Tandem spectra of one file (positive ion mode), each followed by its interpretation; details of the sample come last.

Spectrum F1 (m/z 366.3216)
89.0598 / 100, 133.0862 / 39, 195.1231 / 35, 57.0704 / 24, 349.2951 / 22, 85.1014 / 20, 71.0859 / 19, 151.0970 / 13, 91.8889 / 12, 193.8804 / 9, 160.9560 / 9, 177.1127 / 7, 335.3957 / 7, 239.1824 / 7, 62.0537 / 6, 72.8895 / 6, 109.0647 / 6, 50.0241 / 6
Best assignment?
Likely formula C19H40O5 ([M+NH4]+, ion C19H44NO5+). RT 405 s.
Peak assignments: 349.2951: C19H41O5+ loss of NH3; 195.1231: C8H19O5+; 151.0970: C6H15O4+; 109.0647: C7H9O+; 85.1014: C6H13+; 71.0859: C5H11+; 57.0704: C4H9+
Candidates for C19H40O5 [M+NH4]+, with the chance of each: 2-[2-[2-(2-undecoxyethoxy)ethoxy]ethoxy]ethanol, CCCCCCCCCCCOCCOCCOCCOCCO (49%); something else (51%)

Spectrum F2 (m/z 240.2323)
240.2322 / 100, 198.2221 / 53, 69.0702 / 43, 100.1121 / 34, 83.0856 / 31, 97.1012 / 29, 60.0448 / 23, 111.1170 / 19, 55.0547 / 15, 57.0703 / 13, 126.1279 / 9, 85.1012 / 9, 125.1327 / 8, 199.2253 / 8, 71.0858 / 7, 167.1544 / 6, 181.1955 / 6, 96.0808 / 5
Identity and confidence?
The ion is C15H30NO+. RT 519 s.
Peak assignments: 240.2322: C15H30NO+ precursor; 198.2221: C13H28N+ loss of C2H2O; 181.1955: C13H25+ loss of C2H5NO; 126.1279: C8H16N+; 125.1327: C9H17+; 111.1170: C8H15+; 100.1121: C6H14N+; 97.1012: C7H13+; 96.0808: C6H10N+; 85.1012: C6H13+; 83.0856: C6H11+; 71.0858: C5H11+; 69.0702: C5H9+; 60.0448: C2H6NO+; 57.0703: C4H9+; 55.0547: C4H7+

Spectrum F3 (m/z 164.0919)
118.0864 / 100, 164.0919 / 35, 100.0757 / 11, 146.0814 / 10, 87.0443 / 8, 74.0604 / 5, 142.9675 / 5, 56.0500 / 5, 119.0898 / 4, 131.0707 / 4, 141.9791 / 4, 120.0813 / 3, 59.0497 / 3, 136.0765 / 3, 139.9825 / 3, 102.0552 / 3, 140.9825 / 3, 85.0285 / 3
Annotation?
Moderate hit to Bicine, O=C(O)CN(CCO)CCO; C6H13NO4 as [M+H]+. The formula is firmer than the structure. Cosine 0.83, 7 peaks. RT 40 s.
Peak assignments: 164.0919: C6H14NO4+ precursor; 146.0814: C6H12NO3+ loss of H2O; 118.0864: C5H12NO2+ loss of CH2O2; 102.0552: C4H8NO2+ loss of C2H6O2; 100.0757: C5H10NO+ loss of CH2O2 + H2O; 74.0604: C3H8NO+ loss of C3H6O3; 56.0500: C3H6N+

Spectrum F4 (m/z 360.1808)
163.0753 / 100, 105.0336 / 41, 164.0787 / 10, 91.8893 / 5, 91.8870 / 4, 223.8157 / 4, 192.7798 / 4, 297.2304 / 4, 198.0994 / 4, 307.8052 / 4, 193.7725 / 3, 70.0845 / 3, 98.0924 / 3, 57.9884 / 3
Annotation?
The ion is C20H26NO5+. This ion alone may not settle the call. RT 398 s.
Peak assignments: 163.0753: C10H11O2+; 105.0336: C7H5O+

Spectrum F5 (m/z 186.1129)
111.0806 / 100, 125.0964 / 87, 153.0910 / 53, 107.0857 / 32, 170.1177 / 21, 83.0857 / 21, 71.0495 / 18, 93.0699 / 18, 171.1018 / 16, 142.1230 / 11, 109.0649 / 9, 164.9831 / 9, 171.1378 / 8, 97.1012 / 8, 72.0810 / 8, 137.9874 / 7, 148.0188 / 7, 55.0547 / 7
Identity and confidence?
The ion is C9H16NO3+. RT 202 s.
Peak assignments: 142.1230: C8H16NO+ loss of CO2; 125.0964: C8H13O+ loss of CH3NO2; 111.0806: C7H11O+ loss of C2H5NO2; 109.0649: C7H9O+ loss of C2H7NO2; 107.0857: C8H11+ loss of CH5NO3; 97.1012: C7H13+ loss of C2H3NO3; 93.0699: C7H9+ loss of C2H7NO3; 83.0857: C6H11+; 72.0810: C4H10N+; 71.0495: C4H7O+; 55.0547: C4H7+

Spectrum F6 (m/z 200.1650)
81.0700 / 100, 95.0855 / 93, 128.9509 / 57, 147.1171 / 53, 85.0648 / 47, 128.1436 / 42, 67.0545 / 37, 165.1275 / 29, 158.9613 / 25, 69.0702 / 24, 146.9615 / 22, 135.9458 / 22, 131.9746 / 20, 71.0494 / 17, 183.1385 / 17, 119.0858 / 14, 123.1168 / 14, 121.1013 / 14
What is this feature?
The ion is C11H22NO2+. RT 264 s.
Peak assignments: 183.1385: C11H19O2+ loss of NH3; 165.1275: C11H17O+ loss of H2O + NH3; 147.1171: C11H15+ loss of 2 H2O + NH3; 123.1168: C9H15+ loss of C2H7NO2; 121.1013: C9H13+ loss of C2H9NO2; 119.0858: C9H11+ loss of C2H11NO2; 95.0855: C7H11+; 85.0648: C5H9O+; 81.0700: C6H9+; 71.0494: C4H7O+; 69.0702: C5H9+; 67.0545: C5H7+

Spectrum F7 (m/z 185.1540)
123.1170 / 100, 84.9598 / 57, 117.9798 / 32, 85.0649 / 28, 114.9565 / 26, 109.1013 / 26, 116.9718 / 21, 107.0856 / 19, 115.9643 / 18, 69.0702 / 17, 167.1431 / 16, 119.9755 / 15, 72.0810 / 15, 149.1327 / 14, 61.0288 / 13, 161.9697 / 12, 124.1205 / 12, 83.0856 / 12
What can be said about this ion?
Likely formula C11H20O2 ([M+H]+, ion C11H21O2+). RT 295 s.
Peak assignments: 167.1431: C11H19O+ loss of H2O; 149.1327: C11H17+ loss of 2 H2O; 123.1170: C9H15+ loss of C2H6O2; 109.1013: C8H13+ loss of C3H8O2; 107.0856: C8H11+ loss of C3H10O2; 85.0649: C5H9O+; 83.0856: C6H11+; 69.0702: C5H9+; 61.0288: C2H5O2+

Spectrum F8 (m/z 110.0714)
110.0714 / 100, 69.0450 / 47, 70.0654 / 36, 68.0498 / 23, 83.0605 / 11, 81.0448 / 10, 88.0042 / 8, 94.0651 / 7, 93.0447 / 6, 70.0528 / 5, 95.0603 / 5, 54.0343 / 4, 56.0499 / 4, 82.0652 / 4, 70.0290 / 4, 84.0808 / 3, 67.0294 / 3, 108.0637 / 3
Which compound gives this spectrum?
The ion is C5H8N3+. RT 515 s.
Peak assignments: 110.0714: C5H8N3+ precursor; 93.0447: C5H5N2+ loss of NH3; 83.0605: C4H7N2+ loss of HCN; 81.0448: C4H5N2+ loss of CH3N; 70.0654: C4H8N+ loss of CN2; 69.0450: C3H5N2+ loss of C2H3N; 68.0498: C4H6N+ loss of CH2N2; 67.0294: C3H3N2+ loss of C2H5N; 56.0499: C3H6N+ loss of C2H2N2; 54.0343: C3H4N+ loss of C2H4N2

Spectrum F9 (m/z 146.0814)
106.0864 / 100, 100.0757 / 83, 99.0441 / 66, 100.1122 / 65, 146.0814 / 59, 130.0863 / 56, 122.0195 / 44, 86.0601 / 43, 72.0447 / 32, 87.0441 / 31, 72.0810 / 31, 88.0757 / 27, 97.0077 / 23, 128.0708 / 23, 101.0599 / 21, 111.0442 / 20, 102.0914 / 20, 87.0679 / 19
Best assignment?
Likely formula C6H11NO3 ([M+H]+, ion C6H12NO3+). RT 42 s.
Peak assignments: 146.0814: C6H12NO3+ precursor; 128.0708: C6H10NO2+ loss of H2O; 111.0442: C6H7O2+ loss of H2O + NH3; 102.0914: C5H12NO+ loss of CO2; 101.0599: C5H9O2+ loss of CH3NO; 100.0757: C5H10NO+ loss of CH2O2; 99.0441: C5H7O2+ loss of CH5NO; 88.0757: C4H10NO+ loss of C2H2O2; 87.0441: C4H7O2+ loss of C2H5NO; 86.0601: C4H8NO+ loss of C2H4O2; 72.0810: C4H10N+ loss of C2H2O3; 72.0447: C3H6NO+ loss of C3H6O2

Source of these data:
Acquired on: Q Exactive
Study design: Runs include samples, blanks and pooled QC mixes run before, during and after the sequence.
Title: Laboratory UC Berkeley Metabolomics
